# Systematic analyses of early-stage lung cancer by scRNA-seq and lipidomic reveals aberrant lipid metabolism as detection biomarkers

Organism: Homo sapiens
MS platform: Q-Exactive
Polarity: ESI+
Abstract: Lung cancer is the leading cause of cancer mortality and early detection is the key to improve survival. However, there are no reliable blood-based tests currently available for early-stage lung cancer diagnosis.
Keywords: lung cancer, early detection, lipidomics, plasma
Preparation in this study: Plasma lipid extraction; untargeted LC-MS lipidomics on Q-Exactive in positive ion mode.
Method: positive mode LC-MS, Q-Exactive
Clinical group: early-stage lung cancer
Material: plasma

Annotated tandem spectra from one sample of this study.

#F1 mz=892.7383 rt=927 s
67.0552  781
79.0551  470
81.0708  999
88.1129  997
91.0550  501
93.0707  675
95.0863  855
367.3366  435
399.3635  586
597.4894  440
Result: Composition C57H98NO6+; not identified further. Likely class: Glycerolipids. Confidence 0.97.
Fragment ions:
  67.0552 C5H7+
  79.0551 C6H7+
  81.0708 C6H9+
  91.0550 C7H7+
  93.0707 C7H9+
  95.0863 C7H11+
  367.3366 C27H43+
  399.3635 C28H47O+
  597.4894 C39H65O4+

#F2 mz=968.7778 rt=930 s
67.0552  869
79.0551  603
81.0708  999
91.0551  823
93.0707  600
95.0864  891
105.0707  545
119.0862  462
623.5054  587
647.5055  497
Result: Composition C63H102NO6+; not identified further. Confidence 0.99.
Fragment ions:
  67.0552 C5H7+
  79.0551 C6H7+
  81.0708 C6H9+
  91.0551 C7H7+
  93.0707 C7H9+
  95.0864 C7H11+
  105.0707 C8H9+
  119.0862 C9H11+
  623.5054 C41H67O4+
  647.5055 C43H67O4+

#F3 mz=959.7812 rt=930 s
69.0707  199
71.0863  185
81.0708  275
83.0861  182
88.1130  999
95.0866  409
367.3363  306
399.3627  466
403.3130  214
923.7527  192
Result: Composition C61H103N2O6+; not identified further. This ion alone may not settle the call. Confidence 0.93.
Fragment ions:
  69.0707 C5H9+
  71.0863 C5H11+
  81.0708 C6H9+
  83.0861 C6H11+
  88.1130 C5H14N+
  95.0866 C7H11+
  403.3130 C28H39N2+

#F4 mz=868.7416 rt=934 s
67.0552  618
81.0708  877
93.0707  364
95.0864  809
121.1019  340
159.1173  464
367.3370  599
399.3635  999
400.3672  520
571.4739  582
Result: Composition C55H98NO6+; not identified further. Likely class: Glycerolipids. Confidence 0.99.
Fragment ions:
  67.0552 C5H7+
  81.0708 C6H9+
  93.0707 C7H9+
  95.0864 C7H11+
  121.1019 C9H13+
  159.1173 C12H15+
  367.3370 C27H43+
  399.3635 C28H47O+
  571.4739 C37H63O4+

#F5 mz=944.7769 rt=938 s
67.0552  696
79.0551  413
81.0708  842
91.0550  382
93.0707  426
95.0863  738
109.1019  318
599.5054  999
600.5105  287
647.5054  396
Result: Lipid: TG 58:10 (C61H98O6, [M+NH4]+). Only the total of carbons and double bonds is known.
Fragment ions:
  67.0552 C5H7+
  79.0551 C6H7+
  81.0708 C6H9+
  91.0550 C7H7+
  93.0707 C7H9+
  95.0863 C7H11+
  109.1019 C8H13+
  599.5054 C39H67O4+
  647.5054 C43H67O4+

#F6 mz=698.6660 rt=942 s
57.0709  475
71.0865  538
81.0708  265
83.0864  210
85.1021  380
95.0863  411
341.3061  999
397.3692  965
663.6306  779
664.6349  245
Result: diacylglycerol; DG 18:0_22:0; C43H84O5; [M+NH4]+.
Fragment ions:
  57.0709 C4H9+
  71.0865 C5H11+
  81.0708 C6H9+
  83.0864 C6H11+
  85.1021 C6H13+
  95.0863 C7H11+
  341.3061 C21H41O3+
  397.3692 C25H49O3+
  663.6306 C43H83O4+

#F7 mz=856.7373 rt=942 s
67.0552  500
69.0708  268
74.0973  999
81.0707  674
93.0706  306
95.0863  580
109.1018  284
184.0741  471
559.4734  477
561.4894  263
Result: Level 4: C54H98NO6+.
Fragment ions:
  67.0552 C5H7+
  69.0708 C5H9+
  74.0973 C4H12N+
  81.0707 C6H9+
  93.0706 C7H9+
  95.0863 C7H11+
  109.1018 C8H13+
  559.4734 C36H63O4+
  561.4894 C36H65O4+

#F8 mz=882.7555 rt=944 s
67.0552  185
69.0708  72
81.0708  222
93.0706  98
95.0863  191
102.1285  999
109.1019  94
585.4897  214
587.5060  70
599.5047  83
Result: Composition C56H100NO6+; not identified further. Likely class: Glycerolipids. Confidence 0.99.
Fragment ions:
  67.0552 C5H7+
  69.0708 C5H9+
  81.0708 C6H9+
  93.0706 C7H9+
  95.0863 C7H11+
  109.1019 C8H13+
  585.4897 C38H65O4+
  587.5060 C38H67O4+
  599.5047 C39H67O4+

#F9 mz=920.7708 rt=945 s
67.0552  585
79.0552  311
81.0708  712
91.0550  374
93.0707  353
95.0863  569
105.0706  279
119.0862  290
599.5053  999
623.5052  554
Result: Level 3: TG 56:8 | C59H98O6 | [M+NH4]+.
Fragment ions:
  67.0552 C5H7+
  79.0552 C6H7+
  81.0708 C6H9+
  91.0550 C7H7+
  93.0707 C7H9+
  95.0863 C7H11+
  105.0706 C8H9+
  119.0862 C9H11+
  599.5053 C39H67O4+
  623.5052 C41H67O4+

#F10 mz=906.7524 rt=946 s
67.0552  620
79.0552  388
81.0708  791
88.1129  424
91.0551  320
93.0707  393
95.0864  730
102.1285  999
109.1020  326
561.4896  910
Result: Composition C58H100NO6+; not identified further. Likely class: Glycerolipids. Confidence 0.99.
Fragment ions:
  67.0552 C5H7+
  79.0552 C6H7+
  81.0708 C6H9+
  91.0551 C7H7+
  93.0707 C7H9+
  95.0864 C7H11+
  109.1020 C8H13+
  561.4896 C36H65O4+

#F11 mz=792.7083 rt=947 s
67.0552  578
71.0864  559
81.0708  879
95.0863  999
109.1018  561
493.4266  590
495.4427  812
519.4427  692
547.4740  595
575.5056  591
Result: triacylglycerol; TG 46:2; C49H90O6; [M+NH4]+. Sum composition; the individual chains are not resolved.
Fragment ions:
  67.0552 C5H7+
  71.0864 C5H11+
  81.0708 C6H9+
  95.0863 C7H11+
  109.1018 C8H13+
  493.4266 C31H57O4+
  495.4427 C31H59O4+
  519.4427 C33H59O4+
  547.4740 C35H63O4+
  575.5056 C37H67O4+

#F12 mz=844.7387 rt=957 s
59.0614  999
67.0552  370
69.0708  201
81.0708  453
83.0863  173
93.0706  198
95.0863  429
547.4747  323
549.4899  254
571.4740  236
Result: [M+NH4]+ of TG 50:4, C53H94O6 (rule-based lipid annotation).
Fragment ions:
  67.0552 C5H7+
  69.0708 C5H9+
  81.0708 C6H9+
  83.0863 C6H11+
  93.0706 C7H9+
  95.0863 C7H11+
  547.4747 C35H63O4+
  549.4899 C35H65O4+
  571.4740 C37H63O4+

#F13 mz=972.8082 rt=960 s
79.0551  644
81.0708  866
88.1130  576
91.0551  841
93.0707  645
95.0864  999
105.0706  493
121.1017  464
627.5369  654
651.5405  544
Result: Composition C63H106NO6+; not identified further. Confidence 1.00.
Fragment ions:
  79.0551 C6H7+
  81.0708 C6H9+
  91.0551 C7H7+
  93.0707 C7H9+
  95.0864 C7H11+
  105.0706 C8H9+
  121.1017 C9H13+
  627.5369 C41H71O4+
  651.5405 C43H71O4+

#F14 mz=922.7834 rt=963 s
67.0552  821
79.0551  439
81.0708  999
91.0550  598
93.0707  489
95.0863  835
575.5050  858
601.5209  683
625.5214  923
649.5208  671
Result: Composition C59H104NO6+; not identified further. Confidence 1.00.
Fragment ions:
  67.0552 C5H7+
  79.0551 C6H7+
  81.0708 C6H9+
  91.0550 C7H7+
  93.0707 C7H9+
  95.0863 C7H11+
  575.5050 C37H67O4+
  601.5209 C39H69O4+
  625.5214 C41H69O4+
  649.5208 C43H69O4+

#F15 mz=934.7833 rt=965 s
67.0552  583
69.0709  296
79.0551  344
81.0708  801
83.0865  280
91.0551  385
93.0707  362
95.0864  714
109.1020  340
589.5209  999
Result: Composition C60H104NO6+; not identified further. Likely class: Glycerolipids. Confidence 0.98.
Fragment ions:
  67.0552 C5H7+
  69.0709 C5H9+
  79.0551 C6H7+
  81.0708 C6H9+
  83.0865 C6H11+
  91.0551 C7H7+
  93.0707 C7H9+
  95.0864 C7H11+
  109.1020 C8H13+
  589.5209 C38H69O4+

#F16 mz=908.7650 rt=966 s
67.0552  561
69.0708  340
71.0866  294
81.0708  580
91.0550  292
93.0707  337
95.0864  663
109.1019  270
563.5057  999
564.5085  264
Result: Composition C58H102NO6+; not identified further. Likely class: Glycerolipids. Confidence 1.00.
Fragment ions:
  67.0552 C5H7+
  69.0708 C5H9+
  71.0866 C5H11+
  81.0708 C6H9+
  91.0550 C7H7+
  93.0707 C7H9+
  95.0864 C7H11+
  109.1019 C8H13+
  563.5057 C36H67O4+

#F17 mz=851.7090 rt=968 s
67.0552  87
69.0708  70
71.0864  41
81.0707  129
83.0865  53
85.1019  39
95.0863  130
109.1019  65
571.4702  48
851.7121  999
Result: Likely formula C53H96O6 ([M+Na]+, ion C53H96NaO6+). Likely class: Glycerolipids. Confidence 0.94.
Fragment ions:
  67.0552 C5H7+
  69.0708 C5H9+
  71.0864 C5H11+
  81.0707 C6H9+
  83.0865 C6H11+
  85.1019 C6H13+
  95.0863 C7H11+
  109.1019 C8H13+
  571.4702 C35H64NaO4+
  851.7121 precursor

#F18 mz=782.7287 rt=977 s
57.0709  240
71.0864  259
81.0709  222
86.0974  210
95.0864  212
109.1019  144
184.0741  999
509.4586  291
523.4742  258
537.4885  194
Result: Precursor ion composition C48H96NO6+; no structure assigned.
Fragment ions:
  57.0709 C4H9+
  71.0864 C5H11+
  81.0709 C6H9+
  86.0974 C5H12N+
  95.0864 C7H11+
  109.1019 C8H13+
  509.4586 C32H61O4+
  523.4742 C33H63O4+
  537.4885 C34H65O4+

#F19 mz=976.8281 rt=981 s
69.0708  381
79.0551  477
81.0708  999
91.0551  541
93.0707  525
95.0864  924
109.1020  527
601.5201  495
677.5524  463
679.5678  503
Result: Likely formula C63H106O6 ([M+NH4]+, ion C63H110NO6+). Likely class: Glycerolipids. Confidence 0.98.
Fragment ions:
  69.0708 C5H9+
  79.0551 C6H7+
  81.0708 C6H9+
  91.0551 C7H7+
  93.0707 C7H9+
  95.0864 C7H11+
  109.1020 C8H13+
  601.5201 C39H69O4+
  677.5524 C45H73O4+
  679.5678 C45H75O4+

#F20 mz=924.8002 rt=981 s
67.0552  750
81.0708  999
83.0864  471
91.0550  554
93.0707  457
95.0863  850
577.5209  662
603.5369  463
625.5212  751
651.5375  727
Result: Composition C59H106NO6+; not identified further. Likely class: Glycerolipids. Confidence 1.00.
Fragment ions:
  67.0552 C5H7+
  81.0708 C6H9+
  83.0864 C6H11+
  91.0550 C7H7+
  93.0707 C7H9+
  95.0863 C7H11+
  577.5209 C37H69O4+
  603.5369 C39H71O4+
  625.5212 C41H69O4+
  651.5375 C43H71O4+

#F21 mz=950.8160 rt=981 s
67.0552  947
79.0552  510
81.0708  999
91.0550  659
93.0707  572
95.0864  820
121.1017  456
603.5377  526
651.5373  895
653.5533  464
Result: Composition C61H108NO6+; not identified further. Likely class: Glycerolipids. Confidence 1.00.
Fragment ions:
  67.0552 C5H7+
  79.0552 C6H7+
  81.0708 C6H9+
  91.0550 C7H7+
  93.0707 C7H9+
  95.0864 C7H11+
  121.1017 C9H13+
  603.5377 C39H71O4+
  651.5373 C43H71O4+
  653.5533 C43H73O4+

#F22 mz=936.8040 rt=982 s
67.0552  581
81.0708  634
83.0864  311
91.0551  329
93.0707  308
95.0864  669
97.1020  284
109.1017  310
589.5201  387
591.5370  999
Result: Likely formula C60H102O6 ([M+NH4]+, ion C60H106NO6+). Likely class: Glycerolipids. Confidence 0.91.
Fragment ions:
  67.0552 C5H7+
  81.0708 C6H9+
  83.0864 C6H11+
  91.0551 C7H7+
  93.0707 C7H9+
  95.0864 C7H11+
  97.1020 C7H13+
  109.1017 C8H13+
  589.5201 C38H69O4+
  591.5370 C38H71O4+

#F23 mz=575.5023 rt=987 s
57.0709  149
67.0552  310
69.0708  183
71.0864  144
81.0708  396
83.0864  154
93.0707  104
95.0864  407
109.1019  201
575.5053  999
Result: Composition C37H67O4+; not identified further. Likely class: Glycerolipids. Confidence 1.00.
Fragment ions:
  57.0709 C4H9+
  67.0552 C5H7+
  69.0708 C5H9+
  71.0864 C5H11+
  81.0708 C6H9+
  83.0864 C6H11+
  93.0707 C7H9+
  95.0864 C7H11+
  109.1019 C8H13+
  575.5053 precursor

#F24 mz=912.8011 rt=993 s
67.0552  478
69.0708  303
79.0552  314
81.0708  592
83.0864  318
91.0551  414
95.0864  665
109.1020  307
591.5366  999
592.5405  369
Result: Composition C58H106NO6+; not identified further. Likely class: Glycerolipids. Confidence 0.99.
Fragment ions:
  67.0552 C5H7+
  69.0708 C5H9+
  79.0552 C6H7+
  81.0708 C6H9+
  83.0864 C6H11+
  91.0551 C7H7+
  95.0864 C7H11+
  109.1020 C8H13+
  591.5366 C38H71O4+

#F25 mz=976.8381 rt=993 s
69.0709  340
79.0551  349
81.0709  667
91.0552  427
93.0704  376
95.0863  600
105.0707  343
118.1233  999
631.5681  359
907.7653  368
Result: Composition C63H110NO6+; not identified further. Likely class: Glycerolipids. Confidence 0.98.
Fragment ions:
  69.0709 C5H9+
  79.0551 C6H7+
  81.0709 C6H9+
  91.0552 C7H7+
  93.0704 C7H9+
  95.0863 C7H11+
  105.0707 C8H9+
  631.5681 C41H75O4+
  907.7653 C58H101NO6+•

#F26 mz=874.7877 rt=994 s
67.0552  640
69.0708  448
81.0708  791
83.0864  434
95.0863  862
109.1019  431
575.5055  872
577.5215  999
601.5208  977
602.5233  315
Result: Level 3: TG 52:3 | C55H100O6 | [M+NH4]+. Sum composition; the individual chains are not resolved.
Fragment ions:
  67.0552 C5H7+
  69.0708 C5H9+
  81.0708 C6H9+
  83.0864 C6H11+
  95.0863 C7H11+
  109.1019 C8H13+
  575.5055 C37H67O4+
  577.5215 C37H69O4+
  601.5208 C39H69O4+

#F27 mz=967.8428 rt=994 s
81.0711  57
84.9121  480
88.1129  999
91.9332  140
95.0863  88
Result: Composition C61H111N2O6+; not identified further. This ion alone may not settle the call. Confidence 0.97.
Fragment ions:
  81.0711 C6H9+
  88.1129 C5H14N+
  95.0863 C7H11+

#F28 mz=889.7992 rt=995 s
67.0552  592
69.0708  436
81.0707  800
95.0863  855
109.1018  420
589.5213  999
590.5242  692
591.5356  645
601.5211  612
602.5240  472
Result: Composition C55H105N2O6+; not identified further. This ion alone may not settle the call. Confidence 0.96.
Fragment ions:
  67.0552 C5H7+
  69.0708 C5H9+
  81.0707 C6H9+
  95.0863 C7H11+
  109.1018 C8H13+

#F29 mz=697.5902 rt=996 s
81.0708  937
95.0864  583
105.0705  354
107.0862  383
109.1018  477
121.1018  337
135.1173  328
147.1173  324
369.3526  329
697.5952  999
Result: Composition C49H77O2+; not identified further. This ion alone may not settle the call. Confidence 0.93.
Fragment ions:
  81.0708 C6H9+
  95.0864 C7H11+
  105.0705 C8H9+
  107.0862 C8H11+
  109.1018 C8H13+
  121.1018 C9H13+
  135.1173 C10H15+
  147.1173 C11H15+
  369.3526 C27H45+
  697.5952 precursor

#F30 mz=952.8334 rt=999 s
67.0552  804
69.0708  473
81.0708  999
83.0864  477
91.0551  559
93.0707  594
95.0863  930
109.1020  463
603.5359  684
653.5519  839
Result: [M+NH4]+ of TG 58:6, C61H106O6 (rule-based lipid annotation). Only the total of carbons and double bonds is known.
Fragment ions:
  67.0552 C5H7+
  69.0708 C5H9+
  81.0708 C6H9+
  83.0864 C6H11+
  91.0551 C7H7+
  93.0707 C7H9+
  95.0863 C7H11+
  109.1020 C8H13+
  603.5359 C39H71O4+
  653.5519 C43H73O4+
